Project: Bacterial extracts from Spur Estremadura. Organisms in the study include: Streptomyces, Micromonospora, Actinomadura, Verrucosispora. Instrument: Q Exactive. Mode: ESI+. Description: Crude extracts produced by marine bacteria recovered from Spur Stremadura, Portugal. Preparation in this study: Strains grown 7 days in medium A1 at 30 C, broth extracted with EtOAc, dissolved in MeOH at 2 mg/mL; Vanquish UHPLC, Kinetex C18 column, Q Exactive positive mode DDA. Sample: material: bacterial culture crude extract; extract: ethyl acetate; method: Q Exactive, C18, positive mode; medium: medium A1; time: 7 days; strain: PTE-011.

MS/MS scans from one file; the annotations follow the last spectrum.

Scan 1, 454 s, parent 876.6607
83.0861	5	C6H11+
85.1017	16	C6H13+
87.0446	15	C4H7O2+
89.0602	100	C4H9O2+
97.1016	6	C7H13+
117.0912	10	C6H13O2+
131.0703	4	C6H11O3+
133.0859	50	C6H13O3+
177.1120	16	C8H17O4+
Scan 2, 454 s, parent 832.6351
83.0861	5	C6H11+
85.1017	16	C6H13+
87.0445	13	C4H7O2+
89.0602	100	C4H9O2+
97.1015	8	C7H13+
117.0912	10	C6H13O2+
133.0859	48	C6H13O3+
177.1120	16	C8H17O4+
Scan 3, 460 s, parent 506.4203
87.0445	20	C4H7O2+
88.0761	21	C4H10NO+
148.0967	100	C6H14NO3+
275.2367	14	C19H31O+
289.2523	9	C20H33O+
303.2682	5	C21H35O+
359.3305	88	C25H43O+ loss of C6H13NO3
506.4205	10	C31H56NO4+ (precursor)
Scan 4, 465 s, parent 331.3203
85.1017	26	C6H13+
89.0602	100
98.9846	16
107.0706	77	C4H11O3+
Scan 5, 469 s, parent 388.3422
83.0496	5	C5H7O+
101.0600	38	C5H9O2+
111.0443	67	C6H7O2+
129.0546	100	C6H9O3+
147.0650	42	C6H11O4+
241.1795	4
259.1901	5	C14H27O4+ loss of C8H19N
Scan 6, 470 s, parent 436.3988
85.1017	18	C6H13+
89.0602	100
97.1015	4	C7H13+
107.0706	7	C4H11O3+
133.0859	42
149.0233	9
151.0965	6	C6H15O4+
177.1121	10
195.1226	36	C8H19O5+
394.3008	17
395.3037	99
419.3728	37	C24H51O5+ loss of NH3
Scan 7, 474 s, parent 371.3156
83.0497	7	C5H7O+
101.0601	52	C5H9O2+
111.0443	79	C6H7O2+
129.0547	100	C6H9O3+
147.0651	44	C6H11O4+
Scan 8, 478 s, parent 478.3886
79.0548	13	C6H7+
81.0704	100	C6H9+
83.0861	13	C6H11+
87.0446	19	C4H7O2+
93.0703	42	C7H9+
95.0860	100	C7H11+
105.0702	28	C8H9+
107.0859	60	C8H11+
109.1015	75	C8H13+
119.0857	41	C9H11+
121.1013	66	C9H13+
123.1170	28	C9H15+
133.1012	21	C10H13+
135.1169	39	C10H15+
137.1325	20	C10H17+
145.1011	17	C11H13+
147.1168	27	C11H15+
149.1324	64	C11H17+
159.1167	31	C12H15+
161.1323	41	C12H17+
163.1480	26	C12H19+
173.1324	16	C13H17+
175.1481	15	C13H19+
189.1637	19	C14H21+
191.1791	16	C14H23+
203.1793	21	C15H23+
215.1794	12	C16H23+
217.1950	40	C16H25+
Scan 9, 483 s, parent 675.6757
81.0704	14	C6H9+
83.0861	23	C6H11+
85.1017	6	C6H13+
93.0703	5	C7H9+
95.0859	16	C7H11+
97.0652	6	C6H9O+
97.1016	23	C7H13+
100.0760	7	C5H10NO+
107.0858	6	C8H11+
109.1015	12	C8H13+
111.0807	6	C7H11O+
111.1171	13	C8H15+
114.0916	8	C6H12NO+
121.1013	10	C9H13+
123.1169	7	C9H15+
125.0962	5	C8H13O+
125.1326	4	C9H17+
128.1071	5	C7H14NO+
135.1168	13	C10H15+
149.1324	10	C11H17+
163.1480	7	C12H19+
303.3043	21	C22H39+
321.3150	30	C22H41O+
338.3415	100	C22H44NO+
Scan 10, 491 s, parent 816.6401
83.0861	5	C6H11+
85.1017	16	C6H13+
87.0445	11	C4H7O2+
89.0602	100	C4H9O2+
97.1015	7	C7H13+
111.1171	4	C8H15+
117.0912	9	C6H13O2+
133.0859	51	C6H13O3+
177.1120	17	C8H17O4+
Scan 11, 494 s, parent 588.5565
100.0761	11
269.2473	82	C17H33O2+
297.2785	100	C19H37O2+
Scan 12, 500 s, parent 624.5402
85.1017	15	C6H13+
87.0447	7	C4H7O2+
89.0602	100
97.1015	7	C7H13+
111.1172	5	C8H15+
117.0913	7	C6H13O2+
133.0859	62
177.1119	26
327.2013	15	C14H31O8+
341.3410	8	C22H45O2+
385.3679	4
579.4823	31	C32H67O8+ loss of C2H7N
624.5408	51	C34H74NO8+ (precursor)
Scan 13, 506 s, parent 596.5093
83.0861	5	C6H11+
85.1017	18	C6H13+
89.0602	100
97.1016	8	C7H13+
111.1171	5	C8H15+
117.0911	5	C6H13O2+
133.0860	58
177.1121	17
327.2009	9	C14H31O8+
341.3411	6
579.4830	14	C32H67O8+ loss of NH3
Scan 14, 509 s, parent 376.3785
85.1017	15	C6H13+
89.0602	78
107.0705	100	C4H11O3+
359.3516	11	C22H47O3+ loss of NH3
Scan 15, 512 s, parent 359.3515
85.1017	27	C6H13+
89.0602	100
107.0706	95	C4H11O3+
306.2130	4
306.2408	5
Scan 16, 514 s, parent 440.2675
99.0081	31	C4H3O3+
101.0237	14	C4H5O3+
113.1327	5
117.0185	7	C4H5O4+
180.9801	38	C4H5O6S+
198.9906	100	C4H7O7S+
Scan 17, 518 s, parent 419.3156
85.1017	22	C6H13+
109.1014	4	C8H13+
149.0232	100	C8H5O3+
171.1377	20	C10H19O2+
172.1412	14
Scan 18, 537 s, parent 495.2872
81.0704	11	C6H9+
90.9771	14
91.0547	9	C7H7+
95.0857	9	C7H11+
105.0702	11	C8H9+
107.0494	14	C7H7O+
109.1015	17	C8H13+
122.0602	18	C7H8NO+
139.0866	68	C7H11N2O+
140.0706	17	C7H10NO2+
141.0701	9	C11H9+
147.1169	9	C11H15+
161.0960	9	C11H13O+
164.0706	25	C9H10NO2+
181.0972	17	C9H13N2O2+
183.0766	64	C8H11N2O3+
184.0603	14	C8H10NO4+
251.1798	12	C19H23+
269.1903	12	C19H25O+
279.1736	14
293.1895	9
348.3076	9
396.2299	9
431.2679	10	C25H37NO5+•
442.2358	10
459.2649	34	C29H35N2O3+ loss of 2 H2O
477.2748	100	C29H37N2O4+ loss of H2O
495.2853	96	C29H39N2O5+ (precursor)
Scan 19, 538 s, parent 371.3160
83.0498	8	C5H7O+
90.9769	6
101.0601	66	C5H9O2+
111.0444	84	C6H7O2+
124.0873	4
129.0547	100	C6H9O3+
147.0651	81	C6H11O4+

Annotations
1 (876.6607): Likely formula C44H90O15 ([M+NH4]+, ion C44H94NO15+). Likely class: Organooxygen compounds. Estimated probability 0.96.
Chance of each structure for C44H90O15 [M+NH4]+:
CCCCCCCCCCCCCCCCOCCOCCOCCOCCOCCOCCOCCOCCOCCOCCOCCOCCOCCOCCO, p=0.43
other, p=0.57
2 (832.6351): Likely formula C42H86O14 ([M+NH4]+, ion C42H90NO14+). Likely class: Organooxygen compounds. Estimated probability 0.96.
Chance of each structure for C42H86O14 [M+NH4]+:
CCCCCCCCCCCCCCCCOCCOCCOCCOCCOCCOCCOCCOCCOCCOCCOCCOCCOCCO, p=0.30
other, p=0.70
3 (506.4203): Precursor ion composition C31H56NO4+; no structure assigned.
4 (331.3203): The ion is C20H43O3+.
5 (388.3422): The ion is C22H46NO4+. Likely class: Fatty Acyls.
6 (436.3988): Likely formula C24H50O5 ([M+NH4]+, ion C24H54NO5+). Likely class: Organooxygen compounds. Estimated probability 0.99.
Chance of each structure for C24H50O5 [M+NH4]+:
2-[2-[2-(2-hexadecoxyethoxy)ethoxy]ethoxy]ethanol, CCCCCCCCCCCCCCCCOCCOCCOCCOCCO, p=0.48
other, p=0.52
7 (371.3156): [M+H]+ of Di(2-ethylhexyl) adipate (C22H42O4); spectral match. CCCCC(CC)COC(=O)CCCCC(=O)OCC(CC)CCCC A positional isomer or stereoisomer could give the same spectrum.
8 (478.3886): The ion is C29H52NO4+.
9 (675.6757): The ion is C44H87N2O2+. Likely class: Fatty Acyls.
10 (816.6401): Likely formula C42H86O13 ([M+NH4]+, ion C42H90NO13+). Likely class: Organooxygen compounds. Estimated probability 0.97.
Chance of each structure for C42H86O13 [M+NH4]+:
CCCCCCCCCCCCCCCCCCOCCOCCOCCOCCOCCOCCOCCOCCOCCOCCOCCOCCO, p=0.30
other, p=0.70
11 (588.5565): Formula only (level 4): ion C35H74NO5+; adduct uncertain.
12 (624.5402): Likely formula C34H70O8 ([M+NH4]+, ion C34H74NO8+).
Chance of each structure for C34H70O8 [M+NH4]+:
CCCCCCCCCCCCCCCCCCCCOCCOCCOCCOCCOCCOCCOCCO (in silico), p=0.16
CC(C)CCCC(C)CCCC(C)CCCC(C)CCOCCOCCOCCOCCOCCOCCOCCO, p=0.06
other, p=0.78
13 (596.5093): Likely formula C32H66O8 ([M+NH4]+, ion C32H70NO8+). Likely class: Organooxygen compounds. Estimated probability 0.97.
Chance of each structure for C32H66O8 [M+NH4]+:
CCCCCCCCCCCCCCCCCCOCCOCCOCCOCCOCCOCCOCCO, p=0.51
other, p=0.49
14 (376.3785): Likely formula C22H46O3 ([M+NH4]+, ion C22H50NO3+).
Chance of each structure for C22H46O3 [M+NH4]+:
2-(2-octadecoxyethoxy)ethanol, CCCCCCCCCCCCCCCCCCOCCOCCO, p=0.42
2-[2-(16-methylheptadecoxy)ethoxy]ethanol, CC(C)CCCCCCCCCCCCCCCOCCOCCO, p=0.16
other, p=0.42
15 (359.3515): Likely formula C22H46O3 ([M+H]+, ion C22H47O3+). Estimated probability 0.97.
Chance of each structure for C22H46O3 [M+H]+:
2-(2-octadecoxyethoxy)ethanol, CCCCCCCCCCCCCCCCCCOCCOCCO, p=0.42
2-[2-(16-methylheptadecoxy)ethoxy]ethanol, CC(C)CCCCCCCCCCCCCCCOCCOCCO, p=0.06
other, p=0.52
16 (440.2675): Level 3: C20H38O7S | [M+NH4]+ | Docusate or isomer | CCC(CCCC)COC(=O)C(CC(=O)OCC(CC)CCCC)S(=O)(=O)O
17 (419.3156): The ion is C26H43O4+. Likely class: Benzene and substituted derivatives.
18 (495.2872): Likely formula C29H38N2O5 ([M+H]+, ion C29H39N2O5+).
19 (371.3160): Likely formula C22H42O4 ([M+H]+, ion C22H43O4+). Estimated probability 0.98.
Chance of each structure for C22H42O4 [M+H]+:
Di(2-ethylhexyl) adipate, CCCCC(CC)COC(=O)CCCCC(=O)OCC(CC)CCCC, p=0.30
bis(2,2,4-trimethylpentyl) hexanedioate, CC(C)CC(C)(C)COC(=O)CCCCC(=O)OCC(C)(C)CC(C)C, p=0.05
Dioctyl adipate, CCCCCCCCOC(=O)CCCCC(=O)OCCCCCCCC, p=0.04
other, p=0.61
